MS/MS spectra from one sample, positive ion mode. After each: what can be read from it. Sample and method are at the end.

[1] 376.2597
> {"mz": 57.070, "int": 51} <C4H9+>
> {"mz": 58.074, "int": 1}
> {"mz": 125.071, "int": 2}
> {"mz": 126.055, "int": 4} <C6H8NO2+>
> {"mz": 208.144, "int": 3}
> {"mz": 209.128, "int": 35} <C11H17N2O2+ (C10H17NO lost)>
> {"mz": 210.112, "int": 4} <C11H16NO3+ (C10H18N2 lost)>
> {"mz": 210.132, "int": 2}
> {"mz": 218.129, "int": 12} <C12H16N3O+ (C9H18O2 lost)>
> {"mz": 219.112, "int": 5} <C12H15N2O2+ (C9H19NO lost)>
> {"mz": 274.190, "int": 2}
> {"mz": 275.175, "int": 17} <C16H23N2O2+ (C5H11NO lost)>
> {"mz": 276.179, "int": 1}
> {"mz": 292.202, "int": 40} <C16H26N3O2+ (C5H8O lost)>
> {"mz": 293.185, "int": 33}
> {"mz": 294.189, "int": 3}
> {"mz": 302.186, "int": 76} <C17H24N3O2+ (C4H10O lost)>
> {"mz": 303.189, "int": 7}
> {"mz": 343.225, "int": 2}
> {"mz": 358.249, "int": 5} <C21H32N3O2+ (H2O lost)>
> {"mz": 376.259, "int": 100} <precursor>
Annotation: The ion is C21H34N3O3+. Likely class: Benzene and substituted derivatives. Confidence 0.97. RT 130 s.

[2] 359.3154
> {"mz": 55.055, "int": 11} <C4H7+>
> {"mz": 57.034, "int": 8} <C3H5O+>
> {"mz": 57.070, "int": 100} <C4H9+>
> {"mz": 67.054, "int": 24} <C5H7+>
> {"mz": 69.070, "int": 23} <C5H9+>
> {"mz": 71.086, "int": 79} <C5H11+>
> {"mz": 75.044, "int": 2} <C3H7O2+>
> {"mz": 81.070, "int": 32} <C6H9+>
> {"mz": 83.085, "int": 18} <C6H11+>
> {"mz": 85.101, "int": 47} <C6H13+>
> {"mz": 95.085, "int": 49} <C7H11+>
> {"mz": 97.101, "int": 16} <C7H13+>
> {"mz": 109.101, "int": 21} <C8H13+>
> {"mz": 111.117, "int": 5} <C8H15+>
> {"mz": 121.100, "int": 1} <C9H13+>
> {"mz": 123.117, "int": 8} <C9H15+>
> {"mz": 305.185, "int": 1}
Annotation: [M+H]+ of MG 18:0, C21H42O4; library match, given at the level the spectrum supports. The spectrum gives chain length, not branching or attachment site. Class: monoacylglycerol. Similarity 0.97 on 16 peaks. RT 126 s.

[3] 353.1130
> {"mz": 117.057, "int": 3}
> {"mz": 195.080, "int": 2}
> {"mz": 222.091, "int": 16} <C15H12NO+ (C4H5NO4 lost)>
> {"mz": 223.095, "int": 1}
> {"mz": 237.078, "int": 20}
> {"mz": 238.086, "int": 8}
> {"mz": 250.086, "int": 57} <C16H12NO2+ (C3H5NO3 lost)>
> {"mz": 251.090, "int": 5}
> {"mz": 268.097, "int": 100} <C16H14NO3+ (C3H3NO2 lost)>
> {"mz": 269.100, "int": 9}
> {"mz": 278.081, "int": 19} <C17H12NO3+ (C2H5NO2 lost)>
> {"mz": 279.084, "int": 2}
> {"mz": 296.092, "int": 61} <C17H14NO4+ (C2H3NO lost)>
> {"mz": 297.095, "int": 5}
> {"mz": 307.108, "int": 2} <C18H15N2O3+ (CH2O2 lost)>
Annotation: Level 3: C19H16N2O5 | [M+H]+ | Roxadustat or isomer | C(NC(=O)c1nc(C)c2cc(Oc3ccccc3)ccc2c1O)C(=O)O. Compound class: Organic acids and derivatives / Carboxylic acids and derivatives. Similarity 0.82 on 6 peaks. RT 127 s.

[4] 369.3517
> {"mz": 57.070, "int": 23} <C4H9+>
> {"mz": 67.054, "int": 24} <C5H7+>
> {"mz": 69.070, "int": 31} <C5H9+>
> {"mz": 81.070, "int": 65} <C6H9+>
> {"mz": 83.085, "int": 38} <C6H11+>
> {"mz": 93.070, "int": 27} <C7H9+>
> {"mz": 95.086, "int": 79} <C7H11+>
> {"mz": 97.101, "int": 22} <C7H13+>
> {"mz": 105.070, "int": 27} <C8H9+>
> {"mz": 107.086, "int": 30} <C8H11+>
> {"mz": 109.101, "int": 76} <C8H13+>
> {"mz": 119.086, "int": 24} <C9H11+>
> {"mz": 121.101, "int": 26} <C9H13+>
> {"mz": 123.117, "int": 27} <C9H15+>
> {"mz": 133.101, "int": 29} <C10H13+>
> {"mz": 135.117, "int": 53} <C10H15+>
> {"mz": 147.117, "int": 100} <C11H15+>
> {"mz": 149.133, "int": 26} <C11H17+>
> {"mz": 161.132, "int": 73} <C12H17+>
> {"mz": 175.148, "int": 27} <C13H19+ (C14H26 lost)>
> {"mz": 266.081, "int": 22}
> {"mz": 284.091, "int": 25}
Annotation: The ion is C27H45+. Likely class: Steroids and steroid derivatives. Confidence 1.00. RT 126 s.

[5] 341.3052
> {"mz": 53.002, "int": 1}
> {"mz": 55.055, "int": 9} <C4H7+>
> {"mz": 57.034, "int": 28} <C3H5O+>
> {"mz": 57.070, "int": 100} <C4H9+>
> {"mz": 58.074, "int": 2}
> {"mz": 67.054, "int": 14} <C5H7+>
> {"mz": 69.070, "int": 17} <C5H9+>
> {"mz": 71.086, "int": 71} <C5H11+>
> {"mz": 72.089, "int": 2}
> {"mz": 81.070, "int": 21} <C6H9+>
> {"mz": 83.086, "int": 15} <C6H11+>
> {"mz": 85.101, "int": 38} <C6H13+>
> {"mz": 89.060, "int": 5}
> {"mz": 93.070, "int": 1}
> {"mz": 95.086, "int": 30} <C7H11+>
> {"mz": 97.065, "int": 2}
> {"mz": 97.101, "int": 10} <C7H13+>
> {"mz": 103.075, "int": 4}
> {"mz": 109.101, "int": 12} <C8H13+>
> {"mz": 111.117, "int": 3}
> {"mz": 123.117, "int": 3}
> {"mz": 341.303, "int": 3} <precursor>
Annotation: The ion is C21H41O3+. Likely class: Glycerolipids. Confidence 1.00. RT 127 s.

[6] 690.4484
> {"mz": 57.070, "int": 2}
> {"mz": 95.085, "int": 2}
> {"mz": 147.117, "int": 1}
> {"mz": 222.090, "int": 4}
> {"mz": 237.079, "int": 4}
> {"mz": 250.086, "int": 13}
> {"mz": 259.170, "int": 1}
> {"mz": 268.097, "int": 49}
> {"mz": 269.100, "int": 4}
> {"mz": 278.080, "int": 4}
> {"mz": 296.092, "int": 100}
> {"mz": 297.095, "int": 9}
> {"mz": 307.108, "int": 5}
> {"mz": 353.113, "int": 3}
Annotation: No annotation. RT 123 s.

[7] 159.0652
> {"mz": 57.034, "int": 100} <C3H5O+ (C4H6O3 lost)>
> {"mz": 57.070, "int": 20} <C4H9+ (C3H2O4 lost)>
> {"mz": 61.029, "int": 11} <C2H5O2+ (C5H6O2 lost)>
> {"mz": 72.045, "int": 23}
> {"mz": 99.044, "int": 10} <C5H7O2+ (C2H4O2 lost)>
> {"mz": 102.091, "int": 58}
> {"mz": 103.095, "int": 3}
> {"mz": 114.055, "int": 5}
> {"mz": 117.055, "int": 9} <C5H9O3+ (C2H2O lost)>
> {"mz": 117.070, "int": 3}
> {"mz": 131.085, "int": 5}
> {"mz": 159.066, "int": 29} <precursor>
Annotation: The ion is C7H11O4+. Confidence 1.00. RT 126 s.
Structure candidates, most likely first: (3-acetyloxy-2-hydroxypropyl) acetate, CC(=O)OCC(O)COC(C)=O as [M+H-H2O]+ (12%) | Glyceryl diacetate, CC(=O)OCC(CO)OC(C)=O as [M+H-H2O]+ (11%) | 2-acetyloxyprop-1-enyl acetate, CC(=O)OC=C(C)OC(C)=O as [M+H]+ (4%) | none of these (73%)

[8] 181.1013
> {"mz": 67.054, "int": 3}
> {"mz": 79.054, "int": 3}
> {"mz": 93.070, "int": 6} <C7H9+ (C7H4 lost)>
> {"mz": 103.054, "int": 3}
> {"mz": 107.086, "int": 3}
> {"mz": 111.081, "int": 2}
> {"mz": 111.968, "int": 2}
> {"mz": 115.054, "int": 2}
> {"mz": 121.101, "int": 6}
> {"mz": 122.096, "int": 2}
> {"mz": 123.080, "int": 23}
> {"mz": 135.080, "int": 27}
> {"mz": 139.076, "int": 3}
> {"mz": 141.070, "int": 12} <C11H9+ (C3H4 lost)>
> {"mz": 153.070, "int": 13} <C12H9+ (C2H4 lost)>
> {"mz": 153.090, "int": 3}
> {"mz": 164.053, "int": 3}
> {"mz": 165.070, "int": 53} <C13H9+ (CH4 lost)>
> {"mz": 166.078, "int": 100} <C13H10+•>
> {"mz": 167.081, "int": 8}
> {"mz": 179.086, "int": 13}
> {"mz": 181.101, "int": 62} <precursor>
Annotation: The ion is C14H13+. Confidence 0.98. RT 133 s.

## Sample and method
Species: Mus musculus
Preparation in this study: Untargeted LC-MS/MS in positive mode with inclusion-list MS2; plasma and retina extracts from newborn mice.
Study design: Study of how hypoxia-inducible factor 1 mediated protection against oxygen-induced retinopathy in newborn mice involves serine and 1-carbon metabolism. Untargeted metabolite profiling compares mice given a hypoxia mimetic with controls, in plasma and retina.
This injection: method: positive mode LC-MS/MS
Project: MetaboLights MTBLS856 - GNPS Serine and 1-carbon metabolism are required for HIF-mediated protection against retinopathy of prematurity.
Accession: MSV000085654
